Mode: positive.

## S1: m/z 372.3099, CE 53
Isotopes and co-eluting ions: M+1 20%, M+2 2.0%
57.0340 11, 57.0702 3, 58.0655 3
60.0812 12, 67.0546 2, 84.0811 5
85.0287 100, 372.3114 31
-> Lipid CAR 14:0 (C21H42NO4, [M]+), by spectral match. RT 360 s.
Annotated peaks: 57.0340 = C3H5O+; 57.0702 = C4H9+; 58.0655 = C3H8N+; 60.0812 = C3H10N+; 67.0546 = C5H7+; 84.0811 = C5H10N+; 85.0287 = C4H5O2+; 372.3114 = C21H42NO4+ (precursor)

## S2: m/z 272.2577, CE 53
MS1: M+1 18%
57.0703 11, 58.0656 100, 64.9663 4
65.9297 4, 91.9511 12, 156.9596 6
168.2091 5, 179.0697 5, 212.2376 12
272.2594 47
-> Composition C16H34NO2+; not identified further. RT 367 s.
Structure candidates for C16H33NO2 [M+H]+, most likely first: 2-(Dodecyldimethylammonio)acetate, CCCCCCCCCCCC[N+](C)(C)CC(=O)[O-] 11%; methyl 2-[dodecyl(methyl)amino]acetate, CCCCCCCCCCCCN(C)CC(=O)OC 4%; something else 85%
Annotated peaks: 57.0703 = C4H9+; 58.0656 = C3H8N+; 212.2376 = C14H30N+ (loss of C2H4O2); 272.2594 = C16H34NO2+ (precursor)

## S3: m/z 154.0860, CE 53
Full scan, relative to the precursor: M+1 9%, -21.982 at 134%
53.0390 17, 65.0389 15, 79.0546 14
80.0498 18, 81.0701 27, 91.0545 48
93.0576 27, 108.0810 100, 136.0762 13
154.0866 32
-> Composition C8H12NO2+; not identified further. RT 371 s.
Annotated peaks: 53.0390 = C4H5+ (loss of C4H7NO2); 65.0389 = C5H5+ (loss of C3H7NO2); 79.0546 = C6H7+ (loss of C2H5NO2); 80.0498 = C5H6N+ (loss of C3H6O2); 81.0701 = C6H9+ (loss of C2H3NO2); 91.0545 = C7H7+ (loss of CH5NO2); 93.0576 = C6H7N+•; 108.0810 = C7H10N+ (loss of CH2O2); 136.0762 = C8H10NO+ (loss of H2O); 154.0866 = C8H12NO2+ (precursor)

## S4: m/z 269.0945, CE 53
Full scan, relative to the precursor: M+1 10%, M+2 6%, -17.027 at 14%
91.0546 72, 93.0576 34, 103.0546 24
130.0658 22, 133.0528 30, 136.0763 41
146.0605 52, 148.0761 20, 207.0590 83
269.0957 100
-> Best ion formula, uncertain: C12H17N2O3S+. RT 380 s.
Annotated peaks: 91.0546 = C7H7+ (loss of C5H10N2O3S); 93.0576 = C6H7N+•; 103.0546 = C8H7+ (loss of C4H10N2O3S); 130.0658 = C9H8N+ (loss of C3H9NO3S); 133.0528 = C8H7NO+•; 136.0763 = C8H10NO+ (loss of C4H7NO2S); 146.0605 = C9H8NO+ (loss of C3H9NO2S); 148.0761 = C9H10NO+ (loss of C3H7NO2S); 207.0590 = C10H11N2OS+ (loss of C2H6O2); 269.0957 = C12H17N2O3S+ (precursor)

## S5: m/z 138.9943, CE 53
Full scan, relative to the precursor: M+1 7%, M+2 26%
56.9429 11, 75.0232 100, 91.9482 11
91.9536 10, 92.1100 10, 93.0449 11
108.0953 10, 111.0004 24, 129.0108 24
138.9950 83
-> Composition C7H4ClO+; not identified further. May be an in-source fragment. RT 381 s.
Annotated peaks: 111.0004 = C6H4Cl+ (loss of CO); 138.9950 = C7H4ClO+ (precursor)

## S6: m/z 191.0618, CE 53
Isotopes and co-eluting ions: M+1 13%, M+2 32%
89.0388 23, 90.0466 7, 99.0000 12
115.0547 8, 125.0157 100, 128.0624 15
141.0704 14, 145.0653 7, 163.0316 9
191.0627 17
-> Composition C12H12Cl+; not identified further. Likely class: Benzene and substituted derivatives. RT 388 s.
Annotated peaks: 89.0388 = C7H5+ (loss of C5H7Cl); 99.0000 = C5H4Cl+ (loss of C7H8); 115.0547 = C9H7+ (loss of C3H5Cl); 125.0157 = C7H6Cl+ (loss of C5H6); 128.0624 = C10H8+•; 141.0704 = C11H9+ (loss of CH3Cl); 163.0316 = C10H8Cl+ (loss of C2H4); 191.0627 = C12H12Cl+ (precursor)

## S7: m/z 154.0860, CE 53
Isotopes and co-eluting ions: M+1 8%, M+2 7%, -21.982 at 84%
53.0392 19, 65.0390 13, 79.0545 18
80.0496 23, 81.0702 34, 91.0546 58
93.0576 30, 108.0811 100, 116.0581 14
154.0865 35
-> Composition C8H12NO2+; not identified further. RT 394 s.
Annotated peaks: 53.0392 = C4H5+ (loss of C4H7NO2); 65.0390 = C5H5+ (loss of C3H7NO2); 79.0545 = C6H7+ (loss of C2H5NO2); 80.0496 = C5H6N+ (loss of C3H6O2); 81.0702 = C6H9+ (loss of C2H3NO2); 91.0546 = C7H7+ (loss of CH5NO2); 93.0576 = C6H7N+•; 108.0811 = C7H10N+ (loss of CH2O2); 154.0865 = C8H12NO2+ (precursor)

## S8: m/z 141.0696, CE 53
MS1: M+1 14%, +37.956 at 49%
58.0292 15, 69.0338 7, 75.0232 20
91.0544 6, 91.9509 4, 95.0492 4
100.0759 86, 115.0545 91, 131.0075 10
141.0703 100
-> Composition C11H9+; not identified further. May be an in-source fragment. RT 394 s.
Annotated peaks: 91.0544 = C7H7+ (loss of C4H2); 115.0545 = C9H7+ (loss of C2H2); 141.0703 = C11H9+ (precursor)

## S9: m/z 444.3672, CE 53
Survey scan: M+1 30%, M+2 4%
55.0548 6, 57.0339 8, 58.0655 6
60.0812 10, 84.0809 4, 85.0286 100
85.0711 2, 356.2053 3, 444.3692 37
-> [M+H]+ of CAR 18:0;O, C25H49NO5 (rule-based lipid annotation). RT 431 s.
Annotated peaks: 55.0548 = C4H7+; 57.0339 = C3H5O+; 58.0655 = C3H8N+; 60.0812 = C3H10N+; 85.0286 = C4H5O2+; 444.3692 = C25H50NO5+ (precursor)

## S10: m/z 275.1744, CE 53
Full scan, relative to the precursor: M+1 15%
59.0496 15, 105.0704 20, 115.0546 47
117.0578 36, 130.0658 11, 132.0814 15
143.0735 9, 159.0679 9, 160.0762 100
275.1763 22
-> Composition C16H23N2O2+; not identified further. Likely class: Indoles and derivatives. RT 431 s.
Annotated peaks: 59.0496 = C3H7O+; 105.0704 = C8H9+ (loss of C8H14N2O2); 115.0546 = C9H7+ (loss of C7H16N2O2); 117.0578 = C8H7N+•; 130.0658 = C9H8N+ (loss of C7H15NO2); 132.0814 = C9H10N+ (loss of C7H13NO2); 160.0762 = C10H10NO+ (loss of C6H13NO); 275.1763 = C16H23N2O2+ (precursor)

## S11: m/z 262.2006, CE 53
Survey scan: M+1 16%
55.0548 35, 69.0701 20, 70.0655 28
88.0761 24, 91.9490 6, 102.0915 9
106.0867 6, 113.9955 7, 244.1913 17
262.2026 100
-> C13H28NO4+; most likely C13H27NO4 as [M+H]+. No structure assigned. Likely class: Fatty Acyls. RT 434 s.
Structure candidates for C13H27NO4 [M+H]+, most likely first: O=C(O)CCCCCCCCN(CCO)CCO (in silico) 15%; something else 85%
Annotated peaks: 55.0548 = C4H7+; 69.0701 = C5H9+ (loss of C8H19NO4); 70.0655 = C4H8N+ (loss of C9H20O4); 88.0761 = C4H10NO+ (loss of C9H18O3); 102.0915 = C5H12NO+ (loss of C8H16O3); 106.0867 = C4H12NO2+ (loss of C9H16O2); 244.1913 = C13H26NO3+ (loss of H2O); 262.2026 = C13H28NO4+ (precursor)

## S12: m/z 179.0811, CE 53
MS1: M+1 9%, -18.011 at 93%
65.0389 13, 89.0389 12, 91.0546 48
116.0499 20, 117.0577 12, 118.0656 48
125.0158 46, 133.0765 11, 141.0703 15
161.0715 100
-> Composition C9H11N2O2+; not identified further. RT 434 s.
Annotated peaks: 65.0389 = C5H5+ (loss of C4H6N2O2); 89.0389 = C7H5+ (loss of C2H6N2O2); 91.0546 = C7H7+ (loss of C2H4N2O2); 116.0499 = C8H6N+ (loss of CH5NO2); 117.0577 = C8H7N+•; 118.0656 = C8H8N+ (loss of CH3NO2); 133.0765 = C8H9N2+ (loss of CH2O2); 161.0715 = C9H9N2O+ (loss of H2O)

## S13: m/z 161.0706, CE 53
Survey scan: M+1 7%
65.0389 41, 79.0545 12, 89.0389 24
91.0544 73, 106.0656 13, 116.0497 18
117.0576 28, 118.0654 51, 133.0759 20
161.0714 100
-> Composition C9H9N2O+; not identified further. RT 434 s.
Annotated peaks: 65.0389 = C5H5+ (loss of C4H4N2O); 79.0545 = C6H7+ (loss of C3H2N2O); 89.0389 = C7H5+ (loss of C2H4N2O); 91.0544 = C7H7+ (loss of C2H2N2O); 106.0656 = C7H8N+ (loss of C2HNO); 116.0497 = C8H6N+ (loss of CH3NO); 117.0576 = C8H7N+•; 118.0654 = C8H8N+ (loss of HNCO); 133.0759 = C8H9N2+ (loss of CO); 161.0714 = C9H9N2O+ (precursor)

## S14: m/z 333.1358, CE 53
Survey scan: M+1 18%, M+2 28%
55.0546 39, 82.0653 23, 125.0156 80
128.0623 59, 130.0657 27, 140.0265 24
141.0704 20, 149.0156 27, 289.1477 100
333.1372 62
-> Best ion formula, uncertain: C18H22ClN2O2+. RT 444 s.
Annotated peaks: 55.0546 = C4H7+; 82.0653 = C5H8N+; 125.0156 = C7H6Cl+; 128.0623 = C10H8+•; 130.0657 = C9H8N+; 140.0265 = C7H7ClN+ (loss of C11H15NO2); 141.0704 = C11H9+ (loss of C7H13ClN2O2); 149.0156 = C9H6Cl+ (loss of C9H16N2O2); 289.1477 = C17H22ClN2+ (loss of CO2); 333.1372 = C18H22ClN2O2+ (precursor)

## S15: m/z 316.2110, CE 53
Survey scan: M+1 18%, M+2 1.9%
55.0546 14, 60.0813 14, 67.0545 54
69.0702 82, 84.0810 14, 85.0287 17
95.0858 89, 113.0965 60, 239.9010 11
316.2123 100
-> Composition C16H30NO5+; not identified further. RT 447 s.
Annotated peaks: 55.0546 = C4H7+; 60.0813 = C3H10N+; 67.0545 = C5H7+; 69.0702 = C5H9+; 84.0810 = C5H10N+; 85.0287 = C4H5O2+; 95.0858 = C7H11+; 113.0965 = C7H13O+; 316.2123 = C16H30NO5+ (precursor)

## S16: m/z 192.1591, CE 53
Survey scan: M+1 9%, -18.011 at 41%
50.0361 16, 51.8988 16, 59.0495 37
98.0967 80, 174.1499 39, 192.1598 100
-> Composition C9H22NO3+; not identified further. RT 450 s.
Structure candidates for C9H21NO3 [M+H]+, most likely first: Triisopropanolamine, CC(O)CN(CC(C)O)CC(C)O 21%; something else 79%
Annotated peaks: 59.0495 = C3H7O+ (loss of C6H15NO2); 98.0967 = C6H12N+ (loss of C3H10O3); 174.1499 = C9H20NO2+ (loss of H2O); 192.1598 = C9H22NO3+ (precursor)

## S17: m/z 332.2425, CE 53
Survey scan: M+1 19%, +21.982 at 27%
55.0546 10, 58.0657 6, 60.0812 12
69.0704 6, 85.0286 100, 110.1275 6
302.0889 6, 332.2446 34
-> acylcarnitine; CAR 10:0;O; C17H33NO5; [M+H]+. RT 457 s.
Annotated peaks: 55.0546 = C4H7+; 58.0657 = C3H8N+; 60.0812 = C3H10N+; 69.0704 = C5H9+; 85.0286 = C4H5O2+; 332.2446 = C17H34NO5+ (precursor)

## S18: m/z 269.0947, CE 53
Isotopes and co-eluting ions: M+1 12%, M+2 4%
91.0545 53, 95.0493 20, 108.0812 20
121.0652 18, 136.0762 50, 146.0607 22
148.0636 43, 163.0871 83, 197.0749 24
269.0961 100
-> C12H17N2O3S+; most likely C12H16N2O3S as [M+H]+. No structure assigned. RT 460 s.
Annotated peaks: 91.0545 = C7H7+ (loss of C5H10N2O3S); 95.0493 = C6H7O+ (loss of C6H10N2O2S); 108.0812 = C7H10N+ (loss of C5H7NO3S); 121.0652 = C8H9O+ (loss of C4H8N2O2S); 136.0762 = C8H10NO+ (loss of C4H7NO2S); 146.0607 = C9H8NO+ (loss of C3H9NO2S); 148.0636 = C8H8N2O+•; 163.0871 = C9H11N2O+ (loss of C3H6O2S); 197.0749 = C9H13N2OS+ (loss of C3H4O2); 269.0961 = C12H17N2O3S+ (precursor)

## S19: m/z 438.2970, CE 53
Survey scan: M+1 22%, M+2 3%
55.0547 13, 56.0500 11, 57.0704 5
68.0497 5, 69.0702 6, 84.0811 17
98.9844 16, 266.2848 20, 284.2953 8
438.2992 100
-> C21H45NO6P+; most likely C21H44NO6P as [M+H]+. No structure assigned. RT 473 s.
Structure candidates for C21H44NO6P [M+H]+, most likely first: CCCCCCCCCCCCCCC=CNCCOP(=O)(O)OCC(O)CO (in silico) 6%; CCCCCCCCCCCCCCC=COCC(CO)OP(=O)(O)OCCN 5%; something else 89%
Annotated peaks: 55.0547 = C4H7+; 56.0500 = C3H6N+; 57.0704 = C4H9+; 68.0497 = C4H6N+; 69.0702 = C5H9+; 84.0811 = C5H10N+; 98.9844 = H4O4P+; 266.2848 = C18H36N+ (loss of C3H9O6P); 284.2953 = C18H38NO+ (loss of C3H7O5P); 438.2992 = C21H45NO6P+ (precursor)

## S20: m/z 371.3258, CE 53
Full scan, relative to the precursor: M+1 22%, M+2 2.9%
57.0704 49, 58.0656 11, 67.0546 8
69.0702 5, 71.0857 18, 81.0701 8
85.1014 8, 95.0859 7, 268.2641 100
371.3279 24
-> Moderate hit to Myristamidopropyl betaine, CCCCCCCCCCCCCC(=O)NCCC[N+](C)(C)CC(=O)O; C21H43N2O3 as [M]+. The formula is firmer than the structure. The spectrum does not place double bonds or branches. RT 474 s.
Annotated peaks: 57.0704 = C4H9+; 67.0546 = C5H7+; 69.0702 = C5H9+; 71.0857 = C5H11+; 81.0701 = C6H9+; 85.1014 = C6H13+; 95.0859 = C7H11+; 268.2641 = C17H34NO+ (loss of C4H9NO2); 371.3279 = C21H43N2O3+ (precursor)

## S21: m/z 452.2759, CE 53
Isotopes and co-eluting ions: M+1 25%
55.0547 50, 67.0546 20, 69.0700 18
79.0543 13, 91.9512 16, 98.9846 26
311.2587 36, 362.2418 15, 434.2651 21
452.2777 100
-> lysophosphatidylethanolamine; LPE 16:1; C21H42NO7P; [M+H]+. RT 487 s.
Annotated peaks: 55.0547 = C4H7+; 67.0546 = C5H7+; 69.0700 = C5H9+; 79.0543 = C6H7+; 98.9846 = H4O4P+; 311.2587 = C19H35O3+ (loss of C2H8NO4P); 452.2777 = C21H43NO7P+ (precursor)

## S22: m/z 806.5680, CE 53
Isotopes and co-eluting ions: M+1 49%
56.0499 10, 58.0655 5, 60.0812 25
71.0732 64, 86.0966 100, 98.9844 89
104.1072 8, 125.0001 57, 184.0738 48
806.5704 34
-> [M+H]+ of PC 38:6, C46H80NO8P. RT 494 s.
Annotated peaks: 56.0499 = C3H6N+; 58.0655 = C3H8N+; 60.0812 = C3H10N+; 86.0966 = C5H12N+; 98.9844 = H4O4P+; 104.1072 = C5H14NO+; 125.0001 = C2H6O4P+; 184.0738 = C5H15NO4P+; 806.5704 = C46H81NO8P+ (precursor)

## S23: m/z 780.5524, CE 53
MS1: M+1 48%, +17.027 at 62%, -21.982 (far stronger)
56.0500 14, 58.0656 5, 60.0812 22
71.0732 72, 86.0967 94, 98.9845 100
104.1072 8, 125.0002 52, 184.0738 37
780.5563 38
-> Composition C44H79NO8P+; not identified further. RT 500 s.
Annotated peaks: 56.0500 = C3H6N+; 58.0656 = C3H8N+; 60.0812 = C3H10N+; 86.0967 = C5H12N+; 98.9845 = H4O4P+; 104.1072 = C5H14NO+; 125.0002 = C2H6O4P+; 184.0738 = C5H15NO4P+; 780.5563 = C44H79NO8P+ (precursor)

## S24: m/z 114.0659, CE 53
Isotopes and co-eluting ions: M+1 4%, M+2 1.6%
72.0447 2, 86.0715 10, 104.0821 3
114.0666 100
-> Composition C4H8N3O+; not identified further. May be an in-source fragment. RT 517 s.
Annotated peaks: 72.0447 = C3H6NO+ (loss of CH2N2); 86.0715 = C3H8N3+ (loss of CO); 114.0666 = C4H8N3O+ (precursor)

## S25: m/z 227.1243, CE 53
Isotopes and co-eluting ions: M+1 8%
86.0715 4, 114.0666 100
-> Composition C8H15N6O2+; not identified further. RT 520 s.
Annotated peaks: 86.0715 = C3H8N3+ (loss of C5H7N3O2); 114.0666 = C4H8N3O+ (loss of C4H7N3O)

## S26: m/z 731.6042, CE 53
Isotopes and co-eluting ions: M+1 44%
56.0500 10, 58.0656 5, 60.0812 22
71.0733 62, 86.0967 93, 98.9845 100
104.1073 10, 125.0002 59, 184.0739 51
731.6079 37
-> Fragments are those of a sphingomyelin. Mass fits SM 36:1;O2, C41H83N2O6P, as [M+H]+. RT 534 s.
Annotated peaks: 56.0500 = C3H6N+; 58.0656 = C3H8N+; 60.0812 = C3H10N+; 86.0967 = C5H12N+; 98.9845 = H4O4P+; 104.1073 = C5H14NO+; 125.0002 = C2H6O4P+; 184.0739 = C5H15NO4P+; 731.6079 = C41H84N2O6P+ (precursor)

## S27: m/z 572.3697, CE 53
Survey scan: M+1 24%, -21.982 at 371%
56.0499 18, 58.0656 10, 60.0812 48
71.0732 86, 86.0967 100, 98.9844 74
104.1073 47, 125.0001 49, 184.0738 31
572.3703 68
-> [M+Na]+ of LPC 20:1, C28H56NO7P. This ion alone may not settle the call. RT 550 s.
Annotated peaks: 56.0499 = C3H6N+; 58.0656 = C3H8N+; 60.0812 = C3H10N+; 86.0967 = C5H12N+; 104.1073 = C5H14NO+; 572.3703 = C28H56NNaO7P+ (precursor)

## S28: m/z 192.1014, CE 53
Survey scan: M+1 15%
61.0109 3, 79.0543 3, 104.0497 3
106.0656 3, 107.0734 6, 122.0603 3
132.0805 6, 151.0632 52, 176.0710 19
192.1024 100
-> Composition C11H14NO2+; not identified further. RT 560 s.
Annotated peaks: 79.0543 = C6H7+ (loss of C5H7NO2); 104.0497 = C7H6N+ (loss of C4H8O2); 106.0656 = C7H8N+ (loss of C4H6O2); 107.0734 = C7H9N+•; 122.0603 = C7H8NO+ (loss of C4H6O); 132.0805 = C9H10N+ (loss of C2H4O2); 151.0632 = C8H9NO2+•; 176.0710 = C10H10NO2+ (loss of CH4); 192.1024 = C11H14NO2+ (precursor)

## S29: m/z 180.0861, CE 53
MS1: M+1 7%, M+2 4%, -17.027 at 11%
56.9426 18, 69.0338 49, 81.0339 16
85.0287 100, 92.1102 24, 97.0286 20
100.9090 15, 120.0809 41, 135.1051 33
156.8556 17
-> Composition C6H14NO5+; not identified further. RT 573 s.
Annotated peaks: 69.0338 = C4H5O+ (loss of C2H9NO4); 81.0339 = C5H5O+ (loss of CH9NO4); 85.0287 = C4H5O2+ (loss of C2H9NO3); 97.0286 = C5H5O2+ (loss of CH9NO3)

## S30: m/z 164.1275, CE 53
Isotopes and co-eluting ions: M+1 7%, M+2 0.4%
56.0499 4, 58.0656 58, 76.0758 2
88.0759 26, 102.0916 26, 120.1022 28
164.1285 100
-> Composition C7H18NO3+; not identified further. RT 576 s.
Annotated peaks: 56.0499 = C3H6N+ (loss of C4H12O3); 58.0656 = C3H8N+ (loss of C4H10O3); 88.0759 = C4H10NO+ (loss of C3H8O2); 102.0916 = C5H12NO+ (loss of C2H6O2); 120.1022 = C5H14NO2+ (loss of C2H4O); 164.1285 = C7H18NO3+ (precursor)

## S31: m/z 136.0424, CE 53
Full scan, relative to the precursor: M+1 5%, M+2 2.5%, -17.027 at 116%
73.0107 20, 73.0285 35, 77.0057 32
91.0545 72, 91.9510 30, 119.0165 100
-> Composition C4H10NO2S+; not identified further. RT 586 s.
Annotated peaks: 73.0107 = C3H5S+ (loss of CH5NO2); 73.0285 = C3H5O2+ (loss of CH5NS); 77.0057 = C2H5OS+ (loss of C2H5NO); 119.0165 = C4H7O2S+ (loss of NH3)

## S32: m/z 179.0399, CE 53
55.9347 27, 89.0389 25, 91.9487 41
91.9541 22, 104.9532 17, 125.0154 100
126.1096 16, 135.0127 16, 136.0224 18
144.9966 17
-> Not annotated. RT 592 s.

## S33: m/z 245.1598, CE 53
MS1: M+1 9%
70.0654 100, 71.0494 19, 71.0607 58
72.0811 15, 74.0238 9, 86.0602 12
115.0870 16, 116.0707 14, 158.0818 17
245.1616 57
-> C10H21N4O3+; most likely C10H20N4O3 as [M+H]+. No structure assigned. Likely class: Carboxylic acids and derivatives. RT 596 s.
Structure candidates for C10H20N4O3 [M+H]+, most likely first: CN=C(NC)NCCCC(NC(C)=O)C(=O)O (in silico) 22%; something else 78%
Annotated peaks: 70.0654 = C4H8N+ (loss of C6H13N3O3); 71.0494 = C4H7O+ (loss of C6H14N4O2); 71.0607 = C3H7N2+ (loss of C7H14N2O3); 72.0811 = C4H10N+ (loss of C6H11N3O3); 74.0238 = C2H4NO2+ (loss of C8H17N3O); 86.0602 = C4H8NO+ (loss of C6H13N3O2); 115.0870 = C5H11N2O+ (loss of C5H10N2O2); 116.0707 = C5H10NO2+ (loss of C5H11N3O); 158.0818 = C7H12NO3+ (loss of C3H9N3); 245.1616 = C10H21N4O3+ (precursor)

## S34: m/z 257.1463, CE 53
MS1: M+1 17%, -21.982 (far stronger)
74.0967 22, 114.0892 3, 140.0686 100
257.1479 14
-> Composition C10H22N2NaO4+; not identified further. RT 609 s.
Annotated peaks: 74.0967 = C4H12N+ (loss of C6H10NNaO4); 140.0686 = C5H11NNaO2+ (loss of C5H11NO2); 257.1479 = C10H22N2NaO4+ (precursor)

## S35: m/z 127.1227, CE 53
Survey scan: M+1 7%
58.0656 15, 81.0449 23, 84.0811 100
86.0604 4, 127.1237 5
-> Composition C7H15N2+; not identified further. RT 632 s.
Annotated peaks: 58.0656 = C3H8N+ (loss of C4H7N); 84.0811 = C5H10N+ (loss of C2H5N); 127.1237 = C7H15N2+ (precursor)

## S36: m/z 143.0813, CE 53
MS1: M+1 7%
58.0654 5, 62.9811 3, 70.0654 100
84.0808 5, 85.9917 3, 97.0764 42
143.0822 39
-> C6H11N2O2+; most likely C6H10N2O2 as [M+H]+. No structure assigned. Likely class: Carboxylic acids and derivatives. RT 638 s.
Structure candidates for C6H10N2O2 [M+H]+, most likely first: N=CN1CCCC1C(=O)O (in silico) 14%; 4,5,6,7-tetrahydro-1H-1,3-diazepine-7-carboxylic acid, O=C(O)C1CCCN=CN1 4%; 1-methyl-5,6-dihydro-4H-pyrimidine-4-carboxylic acid, CN1C=NC(C(=O)O)CC1 3%; something else 79%
Annotated peaks: 58.0654 = C3H8N+ (loss of C3H3NO2); 70.0654 = C4H8N+ (loss of C2H3NO2); 84.0808 = C5H10N+ (loss of CHNO2); 97.0764 = C5H9N2+ (loss of CH2O2); 143.0822 = C6H11N2O2+ (precursor)

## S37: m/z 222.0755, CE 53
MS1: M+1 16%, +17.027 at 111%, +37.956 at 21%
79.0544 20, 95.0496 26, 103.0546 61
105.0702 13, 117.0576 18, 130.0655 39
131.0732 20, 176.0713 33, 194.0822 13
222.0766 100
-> C11H12NO4+; most likely C11H11NO4 as [M+H]+. No structure assigned. RT 655 s.
Annotated peaks: 79.0544 = C6H7+ (loss of C5H5NO4); 95.0496 = C6H7O+ (loss of C5H5NO3); 103.0546 = C8H7+ (loss of C3H5NO4); 105.0702 = C8H9+ (loss of C3H3NO4); 117.0576 = C8H7N+•; 130.0655 = C9H8N+ (loss of C2H4O4); 131.0732 = C9H9N+•; 176.0713 = C10H10NO2+ (loss of CH2O2); 194.0822 = C10H12NO3+ (loss of CO); 222.0766 = C11H12NO4+ (precursor)

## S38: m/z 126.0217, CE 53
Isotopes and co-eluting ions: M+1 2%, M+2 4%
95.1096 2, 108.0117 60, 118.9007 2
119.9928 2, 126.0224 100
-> Composition C2H8NO3S+; not identified further. May be an in-source fragment. RT 665 s.
Annotated peaks: 108.0117 = C2H6NO2S+ (loss of H2O); 126.0224 = C2H8NO3S+ (precursor)

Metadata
Organism: Rattus norvegicus
Mass spectrometer: Thermo Q Exactive Orbitrap
Preparation in this study: Serum (100 µL) extracted with cold methanol/acetone/acetonitrile (1:1:1), dried, reconstituted in methanol/acetonitrile; ZIC-HILIC LC-HRMS on Q Exactive Orbitrap, data-dependent MS2, Compound Discoverer.
Health: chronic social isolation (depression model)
Material: serum
Treatment: vehicle (saline)
Time: 3 weeks treatment
Sample: group: Chronic social isolation
Dataset: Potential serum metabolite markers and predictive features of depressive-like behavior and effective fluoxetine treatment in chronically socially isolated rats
